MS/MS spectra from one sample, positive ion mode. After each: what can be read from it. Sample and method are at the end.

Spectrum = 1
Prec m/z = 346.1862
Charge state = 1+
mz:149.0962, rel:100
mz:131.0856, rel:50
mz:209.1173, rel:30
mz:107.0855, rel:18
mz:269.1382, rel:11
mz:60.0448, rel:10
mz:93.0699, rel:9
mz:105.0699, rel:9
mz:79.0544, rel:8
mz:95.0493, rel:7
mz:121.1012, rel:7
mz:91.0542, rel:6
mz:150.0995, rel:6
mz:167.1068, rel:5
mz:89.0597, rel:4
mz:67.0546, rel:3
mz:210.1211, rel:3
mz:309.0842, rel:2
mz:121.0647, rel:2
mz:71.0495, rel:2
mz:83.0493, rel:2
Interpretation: The ion is C16H28NO7+. Class: Carboxylic acids and derivatives. Confidence 1.00. Observed at 4.0 min.
Peak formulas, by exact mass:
79.0544: C6H7+
91.0542: C7H7+
93.0699: C7H9+
95.0493: C6H7O+
105.0699: C8H9+
107.0855: C8H11+
121.1012: C9H13+
131.0856: C10H11+
149.0962: C10H13O+
167.1068: C10H15O2+
209.1173: C12H17O3+
269.1382: C14H21O5+ (loss of C2H7NO2)

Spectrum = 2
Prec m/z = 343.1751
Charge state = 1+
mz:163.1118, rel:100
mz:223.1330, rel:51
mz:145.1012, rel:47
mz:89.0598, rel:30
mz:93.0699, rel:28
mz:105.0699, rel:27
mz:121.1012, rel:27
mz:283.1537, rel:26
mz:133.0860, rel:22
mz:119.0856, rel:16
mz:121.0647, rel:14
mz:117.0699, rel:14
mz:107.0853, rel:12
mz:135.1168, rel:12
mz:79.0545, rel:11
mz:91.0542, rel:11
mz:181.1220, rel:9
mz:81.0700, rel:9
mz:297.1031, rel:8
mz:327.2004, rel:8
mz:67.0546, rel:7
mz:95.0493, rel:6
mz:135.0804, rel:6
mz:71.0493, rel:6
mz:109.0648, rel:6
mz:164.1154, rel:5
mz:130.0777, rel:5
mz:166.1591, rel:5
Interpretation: C17H27O7+; most likely C17H26O7 as [M+H]+. No structure assigned. Confidence 0.99. Observed at 4.2 min.
Peak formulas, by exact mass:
67.0546: C5H7+
71.0493: C4H7O+
79.0545: C6H7+
81.0700: C6H9+
89.0598: C4H9O2+
91.0542: C7H7+
93.0699: C7H9+
95.0493: C6H7O+
105.0699: C8H9+
107.0853: C8H11+
109.0648: C7H9O+
117.0699: C9H9+
119.0856: C9H11+
121.0647: C8H9O+
121.1012: C9H13+
135.0804: C9H11O+
135.1168: C10H15+
145.1012: C11H13+
163.1118: C11H15O+
181.1220: C11H17O2+
223.1330: C13H19O3+
283.1537: C15H23O5+ (loss of C2H4O2)

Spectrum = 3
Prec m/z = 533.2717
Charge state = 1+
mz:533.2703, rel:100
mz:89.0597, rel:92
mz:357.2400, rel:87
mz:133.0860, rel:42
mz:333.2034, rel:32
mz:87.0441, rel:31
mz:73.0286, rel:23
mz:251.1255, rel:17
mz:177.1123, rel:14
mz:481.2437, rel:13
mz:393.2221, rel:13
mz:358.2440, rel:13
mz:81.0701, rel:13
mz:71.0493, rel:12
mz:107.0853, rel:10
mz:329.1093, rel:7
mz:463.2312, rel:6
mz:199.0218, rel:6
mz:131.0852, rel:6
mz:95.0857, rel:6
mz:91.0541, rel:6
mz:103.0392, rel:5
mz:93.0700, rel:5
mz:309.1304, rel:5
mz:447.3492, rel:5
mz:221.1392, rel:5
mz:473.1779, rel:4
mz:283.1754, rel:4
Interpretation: C27H42NaO9+; most likely C27H42O9 as [M+Na]+. No structure assigned. Confidence 0.92. Observed at 4.3 min.
Peak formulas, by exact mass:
71.0493: C4H7O+
73.0286: C3H5O2+
81.0701: C6H9+
87.0441: C4H7O2+
89.0597: C4H9O2+
91.0541: C7H7+
93.0700: C7H9+
95.0857: C7H11+
103.0392: C4H7O3+
107.0853: C8H11+
131.0852: C10H11+
177.1123: C8H17O4+
199.0218: C6H8NaO6+
221.1392: C10H21O5+
251.1255: C12H20NaO4+
283.1754: C12H27O7+
309.1304: C14H22NaO6+
333.2034: C18H30NaO4+
357.2400: C21H34NaO3+
533.2703: precursor

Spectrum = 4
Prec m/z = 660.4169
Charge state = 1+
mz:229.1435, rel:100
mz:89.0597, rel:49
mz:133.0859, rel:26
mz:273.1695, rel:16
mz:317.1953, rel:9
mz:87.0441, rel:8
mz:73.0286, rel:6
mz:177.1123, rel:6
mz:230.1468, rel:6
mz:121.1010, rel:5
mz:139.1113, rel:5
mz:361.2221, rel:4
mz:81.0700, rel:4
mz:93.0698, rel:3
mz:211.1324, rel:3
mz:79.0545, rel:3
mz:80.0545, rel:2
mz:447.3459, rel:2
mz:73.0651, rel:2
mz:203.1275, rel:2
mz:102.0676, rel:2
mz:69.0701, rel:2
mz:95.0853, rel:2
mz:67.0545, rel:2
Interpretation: C30H62NO14+; most likely C30H58O14 as [M+NH4]+. No structure assigned. Confidence 0.97. Observed at 4.4 min.
Peak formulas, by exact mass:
73.0286: C3H5O2+
81.0700: C6H9+
87.0441: C4H7O2+
89.0597: C4H9O2+
121.1010: C9H13+
139.1113: C9H15O+
177.1123: C8H17O4+
229.1435: C12H21O4+
273.1695: C14H25O5+
317.1953: C16H29O6+
361.2221: C18H33O7+
Ranked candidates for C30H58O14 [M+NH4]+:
O=C(CCCCCCCCC(=O)OCCOCCOCCOCCOCCO)OCCOCCOCCOCCOCCO (in silico) 11%
O=C(O)CCCCCCCCC(=O)OCCOCCOCCOCCOCCOCCOCCOCCOCCOCCO (in silico) 5%
other 84%

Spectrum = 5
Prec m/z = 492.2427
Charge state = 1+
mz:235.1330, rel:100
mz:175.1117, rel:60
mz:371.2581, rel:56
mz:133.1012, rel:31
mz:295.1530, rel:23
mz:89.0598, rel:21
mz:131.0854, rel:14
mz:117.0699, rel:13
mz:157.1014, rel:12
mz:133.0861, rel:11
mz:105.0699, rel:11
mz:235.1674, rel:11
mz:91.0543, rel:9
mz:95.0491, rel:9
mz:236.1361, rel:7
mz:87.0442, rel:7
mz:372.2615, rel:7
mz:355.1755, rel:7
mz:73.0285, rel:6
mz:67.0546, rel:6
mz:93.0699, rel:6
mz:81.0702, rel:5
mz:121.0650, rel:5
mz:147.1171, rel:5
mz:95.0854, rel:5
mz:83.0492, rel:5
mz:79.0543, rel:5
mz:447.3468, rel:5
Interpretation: C22H38NO11+; most likely C22H34O11 as [M+NH4]+. No structure assigned. Confidence 0.97. Observed at 4.5 min.
Peak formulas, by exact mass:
67.0546: C5H7+
73.0285: C3H5O2+
79.0543: C6H7+
81.0702: C6H9+
83.0492: C5H7O+
87.0442: C4H7O2+
89.0598: C4H9O2+
91.0543: C7H7+
93.0699: C7H9+
95.0491: C6H7O+
95.0854: C7H11+
105.0699: C8H9+
117.0699: C9H9+
121.0650: C8H9O+
131.0854: C10H11+
147.1171: C11H15+
157.1014: C12H13+
175.1117: C12H15O+
235.1330: C14H19O3+
295.1530: C16H23O5+
355.1755: C18H27O7+

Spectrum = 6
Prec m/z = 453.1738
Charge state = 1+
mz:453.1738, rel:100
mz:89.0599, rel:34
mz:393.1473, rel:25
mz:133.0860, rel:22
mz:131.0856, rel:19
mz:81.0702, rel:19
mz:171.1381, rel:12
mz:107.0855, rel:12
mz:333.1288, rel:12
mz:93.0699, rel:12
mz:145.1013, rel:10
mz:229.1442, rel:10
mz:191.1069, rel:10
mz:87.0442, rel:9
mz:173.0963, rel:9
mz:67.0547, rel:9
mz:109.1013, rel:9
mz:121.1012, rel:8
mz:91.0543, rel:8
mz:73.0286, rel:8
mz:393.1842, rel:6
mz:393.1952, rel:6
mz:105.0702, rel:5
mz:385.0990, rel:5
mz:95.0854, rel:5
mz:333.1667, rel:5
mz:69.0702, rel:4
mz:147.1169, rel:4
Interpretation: C20H30NaO10+; most likely C20H30O10 as [M+Na]+. No structure assigned. Confidence 0.91. Observed at 4.5 min.
Peak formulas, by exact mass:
67.0547: C5H7+
69.0702: C5H9+
73.0286: C3H5O2+
81.0702: C6H9+
87.0442: C4H7O2+
89.0599: C4H9O2+
91.0543: C7H7+
93.0699: C7H9+
95.0854: C7H11+
105.0702: C8H9+
107.0855: C8H11+
109.1013: C8H13+
121.1012: C9H13+
131.0856: C10H11+
145.1013: C11H13+
147.1169: C11H15+
171.1381: C10H19O2+
173.0963: C12H13O+
191.1069: C12H15O2+
229.1442: C12H21O4+
333.1667: C17H26NaO5+
453.1738: precursor
Ranked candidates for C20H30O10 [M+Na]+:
CC(=O)OC(C)CC(CC(CC1CC(OC(C)=O)CC(=O)O1)OC(C)=O)OC(C)=O 23%
other 77%

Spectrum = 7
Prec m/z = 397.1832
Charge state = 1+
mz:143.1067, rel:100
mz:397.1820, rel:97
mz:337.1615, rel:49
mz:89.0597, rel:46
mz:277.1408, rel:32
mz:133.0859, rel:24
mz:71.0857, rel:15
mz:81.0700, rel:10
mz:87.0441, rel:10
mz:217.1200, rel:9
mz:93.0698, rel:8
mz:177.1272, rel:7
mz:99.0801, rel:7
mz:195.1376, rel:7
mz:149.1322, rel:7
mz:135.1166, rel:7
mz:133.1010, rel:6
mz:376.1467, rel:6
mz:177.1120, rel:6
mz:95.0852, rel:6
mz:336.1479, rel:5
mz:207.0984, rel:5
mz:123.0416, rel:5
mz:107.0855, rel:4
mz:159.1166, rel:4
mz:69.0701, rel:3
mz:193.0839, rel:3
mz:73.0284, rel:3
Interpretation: C18H30NaO8+; most likely C18H30O8 as [M+Na]+. No structure assigned. Confidence 0.97. Observed at 4.6 min.
Peak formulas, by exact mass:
71.0857: C5H11+
81.0700: C6H9+
87.0441: C4H7O2+
89.0597: C4H9O2+
93.0698: C7H9+
95.0852: C7H11+
99.0801: C6H11O+
107.0855: C8H11+
123.0416: C5H8NaO2+
135.1166: C10H15+
143.1067: C8H15O2+
149.1322: C11H17+
159.1166: C12H15+
177.1120: C8H17O4+
177.1272: C12H17O+
195.1376: C12H19O2+
207.0984: C10H16NaO3+
217.1200: C12H18NaO2+
277.1408: C14H22NaO4+
337.1615: C16H26NaO6+ (loss of C2H4O2)
397.1820: precursor

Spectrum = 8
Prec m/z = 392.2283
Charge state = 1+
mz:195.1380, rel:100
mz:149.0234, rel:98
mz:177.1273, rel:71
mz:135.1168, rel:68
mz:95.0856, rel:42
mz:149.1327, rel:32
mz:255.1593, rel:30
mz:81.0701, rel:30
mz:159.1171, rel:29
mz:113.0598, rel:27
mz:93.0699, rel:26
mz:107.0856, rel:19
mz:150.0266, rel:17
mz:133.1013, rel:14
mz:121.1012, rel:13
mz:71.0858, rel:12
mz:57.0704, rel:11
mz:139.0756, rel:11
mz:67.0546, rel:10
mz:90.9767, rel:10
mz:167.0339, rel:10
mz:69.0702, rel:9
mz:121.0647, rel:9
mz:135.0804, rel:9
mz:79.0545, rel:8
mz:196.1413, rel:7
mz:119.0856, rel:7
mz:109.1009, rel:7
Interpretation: C18H34NO8+; most likely C18H30O8 as [M+NH4]+. No structure assigned. Confidence 1.00. Observed at 4.7 min.
Peak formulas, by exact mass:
57.0704: C4H9+
67.0546: C5H7+
69.0702: C5H9+
71.0858: C5H11+
79.0545: C6H7+
81.0701: C6H9+
93.0699: C7H9+
95.0856: C7H11+
107.0856: C8H11+
109.1009: C8H13+
113.0598: C6H9O2+
119.0856: C9H11+
121.0647: C8H9O+
121.1012: C9H13+
135.0804: C9H11O+
135.1168: C10H15+
139.0756: C8H11O2+
149.0234: C8H5O3+
149.1327: C11H17+
159.1171: C12H15+
167.0339: C8H7O4+
177.1273: C12H17O+
195.1380: C12H19O2+
255.1593: C14H23O4+

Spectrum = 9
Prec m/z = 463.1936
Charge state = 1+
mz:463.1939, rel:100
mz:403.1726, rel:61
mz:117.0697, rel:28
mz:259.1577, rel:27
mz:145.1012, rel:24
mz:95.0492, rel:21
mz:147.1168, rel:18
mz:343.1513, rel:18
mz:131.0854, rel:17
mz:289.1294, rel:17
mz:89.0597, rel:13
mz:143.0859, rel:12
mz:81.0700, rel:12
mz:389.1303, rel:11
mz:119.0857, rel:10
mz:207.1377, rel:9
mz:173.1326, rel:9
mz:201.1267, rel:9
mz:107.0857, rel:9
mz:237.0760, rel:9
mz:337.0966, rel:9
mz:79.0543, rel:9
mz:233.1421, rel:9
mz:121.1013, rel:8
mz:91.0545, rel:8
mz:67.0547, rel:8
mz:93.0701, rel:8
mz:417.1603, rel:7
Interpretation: C22H32NaO9+; most likely C22H32O9 as [M+Na]+. No structure assigned. Confidence 0.92. Observed at 4.8 min.
Peak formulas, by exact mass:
67.0547: C5H7+
79.0543: C6H7+
81.0700: C6H9+
89.0597: C4H9O2+
91.0545: C7H7+
93.0701: C7H9+
95.0492: C6H7O+
107.0857: C8H11+
117.0697: C9H9+
119.0857: C9H11+
121.1013: C9H13+
131.0854: C10H11+
143.0859: C11H11+
145.1012: C11H13+
147.1168: C11H15+
173.1326: C13H17+
201.1267: C14H17O+
207.1377: C13H19O2+
237.0760: C12H13O5+
289.1294: C13H21O7+
343.1513: C18H24NaO5+
403.1726: C20H28NaO7+ (loss of C2H4O2)
463.1939: precursor

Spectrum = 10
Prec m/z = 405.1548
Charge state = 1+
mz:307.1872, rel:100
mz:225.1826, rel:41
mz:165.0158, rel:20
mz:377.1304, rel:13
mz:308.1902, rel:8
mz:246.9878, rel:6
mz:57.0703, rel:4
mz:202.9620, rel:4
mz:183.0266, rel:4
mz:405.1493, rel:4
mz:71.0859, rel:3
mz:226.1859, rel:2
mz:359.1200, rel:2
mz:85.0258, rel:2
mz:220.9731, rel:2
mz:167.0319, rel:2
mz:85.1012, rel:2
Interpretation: C16H30NaO8S+; most likely C16H30O8S as [M+Na]+. No structure assigned. Confidence 0.96. Observed at 5.0 min.
Peak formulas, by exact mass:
57.0703: C4H9+
202.9620: C4H4NaO6S+
225.1826: C12H26NaO2+
246.9878: C6H8NaO7S+
307.1872: C16H28NaO4+ (loss of H2O4S)
Ranked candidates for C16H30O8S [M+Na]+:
4-(2-decoxyethoxy)-4-oxo-3-sulfobutanoic acid, CCCCCCCCCCOCCOC(=O)C(CC(=O)O)S(=O)(=O)O 24%
CCCCCCCCCCOCCOC(=O)CC(C(=O)O)S(=O)(=O)O (in silico) 13%
other 63%

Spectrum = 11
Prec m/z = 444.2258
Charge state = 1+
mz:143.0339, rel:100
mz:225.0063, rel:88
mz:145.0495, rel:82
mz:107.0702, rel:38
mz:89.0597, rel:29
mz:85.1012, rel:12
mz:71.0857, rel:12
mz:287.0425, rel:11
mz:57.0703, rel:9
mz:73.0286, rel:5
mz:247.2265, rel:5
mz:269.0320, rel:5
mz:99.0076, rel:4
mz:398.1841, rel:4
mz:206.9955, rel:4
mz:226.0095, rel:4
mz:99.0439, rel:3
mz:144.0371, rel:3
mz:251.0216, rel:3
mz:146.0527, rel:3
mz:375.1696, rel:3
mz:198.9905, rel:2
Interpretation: C18H38NO9S+; most likely C18H34O9S as [M+NH4]+. No structure assigned. Class: Fatty Acyls. Confidence 0.97. Observed at 5.1 min.
Peak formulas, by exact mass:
57.0703: C4H9+
71.0857: C5H11+
73.0286: C3H5O2+
85.1012: C6H13+
89.0597: C4H9O2+
99.0076: C4H3O3+
107.0702: C4H11O3+
143.0339: C6H7O4+
145.0495: C6H9O4+
225.0063: C6H9O7S+
247.2265: C14H31O3+
287.0425: C8H15O9S+
398.1841: C16H32NO8S+ (loss of C2H6O)
Ranked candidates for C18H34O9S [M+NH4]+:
CCCCCCCCCCOCCOCCOC(=O)CC(C(=O)O)S(=O)(=O)O (in silico) 8%
CCCCCCCCCCOCCOCCOC(=O)C(CC(=O)O)S(=O)(=O)O (in silico) 5%
other 87%

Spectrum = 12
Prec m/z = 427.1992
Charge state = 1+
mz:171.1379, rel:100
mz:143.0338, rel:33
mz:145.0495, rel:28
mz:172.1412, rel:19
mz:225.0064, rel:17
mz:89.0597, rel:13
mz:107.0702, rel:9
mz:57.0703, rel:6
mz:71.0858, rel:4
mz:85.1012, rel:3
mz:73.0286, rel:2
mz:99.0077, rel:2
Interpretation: The ion is C18H35O9S+. Another ion of the same compound would help confirm this. Confidence 0.95. Observed at 5.1 min.
Peak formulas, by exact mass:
57.0703: C4H9+
89.0597: C4H9O2+
107.0702: C4H11O3+
143.0338: C6H7O4+
145.0495: C6H9O4+
171.1379: C10H19O2+
225.0064: C6H9O7S+

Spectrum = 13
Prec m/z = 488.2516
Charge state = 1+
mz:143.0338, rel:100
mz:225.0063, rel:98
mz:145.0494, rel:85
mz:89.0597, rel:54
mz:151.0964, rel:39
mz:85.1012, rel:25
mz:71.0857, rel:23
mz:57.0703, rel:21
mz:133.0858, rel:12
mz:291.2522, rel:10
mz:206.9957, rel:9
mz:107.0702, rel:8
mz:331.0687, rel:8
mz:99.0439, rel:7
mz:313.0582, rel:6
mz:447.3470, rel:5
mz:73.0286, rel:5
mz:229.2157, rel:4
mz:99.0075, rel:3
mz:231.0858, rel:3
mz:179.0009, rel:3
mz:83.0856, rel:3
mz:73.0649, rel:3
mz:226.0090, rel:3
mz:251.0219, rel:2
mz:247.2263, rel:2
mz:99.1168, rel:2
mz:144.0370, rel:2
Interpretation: C20H42NO10S+; most likely C20H38O10S as [M+NH4]+. No structure assigned. Class: Fatty Acyls. Confidence 0.99. Observed at 5.1 min.
Peak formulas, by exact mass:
57.0703: C4H9+
71.0857: C5H11+
73.0286: C3H5O2+
85.1012: C6H13+
89.0597: C4H9O2+
99.0439: C5H7O2+
107.0702: C4H11O3+
143.0338: C6H7O4+
145.0494: C6H9O4+
151.0964: C6H15O4+
206.9957: C6H7O6S+
225.0063: C6H9O7S+
291.2522: C16H35O4+
331.0687: C10H19O10S+
Ranked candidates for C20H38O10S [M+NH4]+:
CCCCCCCCCCOCCOCCOCCOC(=O)CC(C(=O)O)S(=O)(=O)O (in silico) 8%
CCCCCCCCCCOCCOCCOCCOC(=O)C(CC(=O)O)S(=O)(=O)O (in silico) 6%
other 86%

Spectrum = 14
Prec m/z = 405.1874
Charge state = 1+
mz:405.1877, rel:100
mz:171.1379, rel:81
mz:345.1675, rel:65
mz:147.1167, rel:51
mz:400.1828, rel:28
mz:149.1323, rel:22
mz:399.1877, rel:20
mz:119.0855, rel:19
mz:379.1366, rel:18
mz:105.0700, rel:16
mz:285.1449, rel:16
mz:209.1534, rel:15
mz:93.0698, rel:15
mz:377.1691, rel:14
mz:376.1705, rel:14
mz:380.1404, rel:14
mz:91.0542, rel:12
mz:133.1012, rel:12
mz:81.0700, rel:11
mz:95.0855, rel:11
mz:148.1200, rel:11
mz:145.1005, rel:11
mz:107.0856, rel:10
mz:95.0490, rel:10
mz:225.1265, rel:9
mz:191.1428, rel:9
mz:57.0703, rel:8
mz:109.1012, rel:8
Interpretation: C20H30NaO7+; most likely C20H30O7 as [M+Na]+. No structure assigned. Confidence 0.96. Observed at 5.1 min.
Peak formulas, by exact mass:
57.0703: C4H9+
81.0700: C6H9+
91.0542: C7H7+
93.0698: C7H9+
95.0490: C6H7O+
95.0855: C7H11+
105.0700: C8H9+
107.0856: C8H11+
109.1012: C8H13+
119.0855: C9H11+
145.1005: C11H13+
147.1167: C11H15+
149.1323: C11H17+
171.1379: C10H19O2+
191.1428: C13H19O+
209.1534: C13H21O2+
285.1449: C16H22NaO3+
345.1675: C18H26NaO5+ (loss of C2H4O2)
405.1877: precursor
Ranked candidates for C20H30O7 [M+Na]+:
C=CCCCC(OC(C)=O)C1OCC(C(=C)C)C(OC(C)=O)C1OC(C)=O 10%
other 90%

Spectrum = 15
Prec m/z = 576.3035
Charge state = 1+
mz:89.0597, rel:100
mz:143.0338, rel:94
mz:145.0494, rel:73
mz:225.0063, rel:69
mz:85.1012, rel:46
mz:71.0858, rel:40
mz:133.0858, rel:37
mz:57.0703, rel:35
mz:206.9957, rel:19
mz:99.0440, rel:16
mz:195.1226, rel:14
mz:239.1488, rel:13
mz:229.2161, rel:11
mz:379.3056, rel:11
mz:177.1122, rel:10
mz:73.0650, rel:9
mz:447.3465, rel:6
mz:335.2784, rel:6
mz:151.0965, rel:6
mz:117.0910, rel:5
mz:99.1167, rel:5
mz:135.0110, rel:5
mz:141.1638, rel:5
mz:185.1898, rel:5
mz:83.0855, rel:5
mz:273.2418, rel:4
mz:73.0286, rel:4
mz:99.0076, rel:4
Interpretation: C24H50NO12S+; most likely C24H46O12S as [M+NH4]+. No structure assigned. Confidence 0.94. Observed at 5.2 min.
Peak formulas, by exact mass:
57.0703: C4H9+
71.0858: C5H11+
73.0286: C3H5O2+
73.0650: C4H9O+
83.0855: C6H11+
85.1012: C6H13+
89.0597: C4H9O2+
99.0440: C5H7O2+
99.1167: C7H15+
117.0910: C6H13O2+
135.0110: C4H7O3S+
141.1638: C10H21+
143.0338: C6H7O4+
145.0494: C6H9O4+
151.0965: C6H15O4+
177.1122: C8H17O4+
185.1898: C12H25O+
195.1226: C8H19O5+
206.9957: C6H7O6S+
225.0063: C6H9O7S+
229.2161: C14H29O2+
239.1488: C10H23O6+
273.2418: C16H33O3+
379.3056: C20H43O6+

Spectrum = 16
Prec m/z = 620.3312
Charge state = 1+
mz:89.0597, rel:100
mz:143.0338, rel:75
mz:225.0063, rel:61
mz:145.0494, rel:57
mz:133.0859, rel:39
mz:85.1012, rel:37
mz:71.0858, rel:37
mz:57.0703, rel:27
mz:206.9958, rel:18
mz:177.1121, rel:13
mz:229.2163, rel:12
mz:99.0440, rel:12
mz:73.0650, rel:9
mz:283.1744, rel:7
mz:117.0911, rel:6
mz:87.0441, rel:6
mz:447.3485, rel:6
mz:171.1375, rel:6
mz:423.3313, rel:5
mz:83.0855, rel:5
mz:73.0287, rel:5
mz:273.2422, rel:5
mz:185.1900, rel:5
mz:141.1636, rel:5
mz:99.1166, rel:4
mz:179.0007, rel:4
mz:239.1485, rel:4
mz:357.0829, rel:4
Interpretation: C26H54NO13S+; most likely C26H50O13S as [M+NH4]+. No structure assigned. Confidence 0.96. Observed at 5.2 min.
Peak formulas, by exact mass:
57.0703: C4H9+
71.0858: C5H11+
73.0287: C3H5O2+
73.0650: C4H9O+
83.0855: C6H11+
85.1012: C6H13+
87.0441: C4H7O2+
89.0597: C4H9O2+
99.0440: C5H7O2+
99.1166: C7H15+
117.0911: C6H13O2+
141.1636: C10H21+
143.0338: C6H7O4+
145.0494: C6H9O4+
171.1375: C10H19O2+
177.1121: C8H17O4+
179.0007: C5H7O5S+
185.1900: C12H25O+
206.9958: C6H7O6S+
225.0063: C6H9O7S+
229.2163: C14H29O2+
239.1485: C10H23O6+
273.2422: C16H33O3+
283.1744: C12H27O7+
423.3313: C22H47O7+
Ranked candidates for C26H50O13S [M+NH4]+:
CCCCCCCCCCOCCOCCOCCOCCOCCOCCOC(=O)C(CC(=O)O)S(=O)(=O)O (in silico) 6%
CCCCCCCCCCOCCOCCOCCOCCOCCOCCOC(=O)CC(C(=O)O)S(=O)(=O)O (in silico) 5%
other 89%

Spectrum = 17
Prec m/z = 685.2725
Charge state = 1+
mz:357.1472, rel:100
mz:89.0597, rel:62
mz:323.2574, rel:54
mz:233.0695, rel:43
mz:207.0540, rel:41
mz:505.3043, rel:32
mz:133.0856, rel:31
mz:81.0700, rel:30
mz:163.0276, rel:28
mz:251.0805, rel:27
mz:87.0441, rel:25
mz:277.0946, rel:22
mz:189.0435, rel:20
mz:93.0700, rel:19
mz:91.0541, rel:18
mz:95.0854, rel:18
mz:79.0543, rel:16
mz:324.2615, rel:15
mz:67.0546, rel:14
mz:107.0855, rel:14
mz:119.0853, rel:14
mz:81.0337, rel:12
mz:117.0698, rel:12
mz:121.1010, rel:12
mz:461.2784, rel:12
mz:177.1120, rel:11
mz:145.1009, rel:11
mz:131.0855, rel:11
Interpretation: Ion C36H40F3N2O8+; neutral C36H39F3N2O8, RDBE 17; structure open. Observed at 5.3 min.
Peak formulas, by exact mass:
67.0546: C5H7+
79.0543: C6H7+
81.0700: C6H9+
87.0441: C4H7O2+
91.0541: C7H7+
93.0700: C7H9+
95.0854: C7H11+
107.0855: C8H11+
117.0698: C9H9+
119.0853: C9H11+
121.1010: C9H13+
131.0855: C10H11+
145.1009: C11H13+
277.0946: C15H12F3N2+

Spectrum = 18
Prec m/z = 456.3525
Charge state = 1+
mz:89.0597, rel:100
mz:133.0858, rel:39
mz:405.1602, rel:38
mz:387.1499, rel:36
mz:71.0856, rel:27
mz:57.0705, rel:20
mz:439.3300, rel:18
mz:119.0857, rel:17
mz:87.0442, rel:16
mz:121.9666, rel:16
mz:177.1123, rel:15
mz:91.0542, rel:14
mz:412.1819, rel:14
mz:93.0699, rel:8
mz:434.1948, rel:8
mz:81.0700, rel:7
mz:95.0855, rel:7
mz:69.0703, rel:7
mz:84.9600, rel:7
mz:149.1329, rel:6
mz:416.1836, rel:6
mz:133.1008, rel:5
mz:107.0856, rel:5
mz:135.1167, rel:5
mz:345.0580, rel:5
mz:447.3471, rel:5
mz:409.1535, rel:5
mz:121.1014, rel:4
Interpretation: C22H50NO8+; most likely C22H46O8 as [M+NH4]+. No structure assigned. Confidence 0.98. Observed at 5.4 min.
Peak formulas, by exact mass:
57.0705: C4H9+
69.0703: C5H9+
71.0856: C5H11+
81.0700: C6H9+
87.0442: C4H7O2+
89.0597: C4H9O2+
91.0542: C7H7+
93.0699: C7H9+
95.0855: C7H11+
107.0856: C8H11+
119.0857: C9H11+
121.1014: C9H13+
135.1167: C10H15+
149.1329: C11H17+
177.1123: C8H17O4+
Ranked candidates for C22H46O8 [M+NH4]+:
CCCCCCCCOCCOCCOCCOCCOCCOCCOCCO 26%
CCCCC(CC)COCCOCCOCCOCCOCCOCCOCCO 4%
other 70%

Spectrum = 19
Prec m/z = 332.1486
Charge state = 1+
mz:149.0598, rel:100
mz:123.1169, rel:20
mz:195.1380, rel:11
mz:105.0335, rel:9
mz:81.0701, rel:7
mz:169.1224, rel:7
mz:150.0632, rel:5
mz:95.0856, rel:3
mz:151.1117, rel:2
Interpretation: The ion is C18H22NO5+. Confidence 0.95. Observed at 5.7 min.
Peak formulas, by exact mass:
81.0701: C6H9+
105.0335: C7H5O+
123.1169: C9H15+
149.0598: C9H9O2+
169.1224: C10H17O2+
195.1380: C12H19O2+

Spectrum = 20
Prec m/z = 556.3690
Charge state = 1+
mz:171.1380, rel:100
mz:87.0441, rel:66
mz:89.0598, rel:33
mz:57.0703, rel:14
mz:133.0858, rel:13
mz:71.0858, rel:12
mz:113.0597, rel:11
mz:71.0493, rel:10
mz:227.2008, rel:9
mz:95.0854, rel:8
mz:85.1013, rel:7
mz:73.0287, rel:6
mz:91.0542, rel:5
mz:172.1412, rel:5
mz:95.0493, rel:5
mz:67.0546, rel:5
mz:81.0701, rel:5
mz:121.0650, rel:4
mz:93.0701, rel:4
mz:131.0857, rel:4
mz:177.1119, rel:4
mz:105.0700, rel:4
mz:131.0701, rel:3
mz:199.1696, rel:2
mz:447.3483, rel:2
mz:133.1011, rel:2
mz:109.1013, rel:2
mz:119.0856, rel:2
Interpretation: C26H54NO11+; most likely C26H50O11 as [M+NH4]+. No structure assigned. Confidence 0.93. Observed at 5.7 min.
Peak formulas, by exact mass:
57.0703: C4H9+
67.0546: C5H7+
71.0493: C4H7O+
71.0858: C5H11+
73.0287: C3H5O2+
81.0701: C6H9+
85.1013: C6H13+
87.0441: C4H7O2+
89.0598: C4H9O2+
91.0542: C7H7+
93.0701: C7H9+
95.0493: C6H7O+
95.0854: C7H11+
113.0597: C6H9O2+
121.0650: C8H9O+
131.0857: C10H11+
171.1380: C10H19O2+
227.2008: C14H27O2+
Ranked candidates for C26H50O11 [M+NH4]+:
CCCCCCCC(=O)OCCOCCOCCOCCOCCOCCOCCOCCOC(C)=O 10%
CCCCC(CC)C(=O)OCCOCCOCCOCCOCCOCCOCCOCCOC(C)=O 9%
CCCCCCCC(=O)OCCOCCOCCOCCOCCOCCOCCOCCC(=O)OC 4%
CCCCCCCCCC(=O)OCCOCCOCCOCCOCCOCCOCCOCC(=O)O 3%
other 74%

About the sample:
Organism: Homo sapiens
Acquired on: Q Exactive
Study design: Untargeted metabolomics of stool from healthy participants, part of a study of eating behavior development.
This injection: material: stool; method: C18 RP-UHPLC, Q Exactive, positive mode; extract: ethanol-water (9:1); clinical group: healthy
Project: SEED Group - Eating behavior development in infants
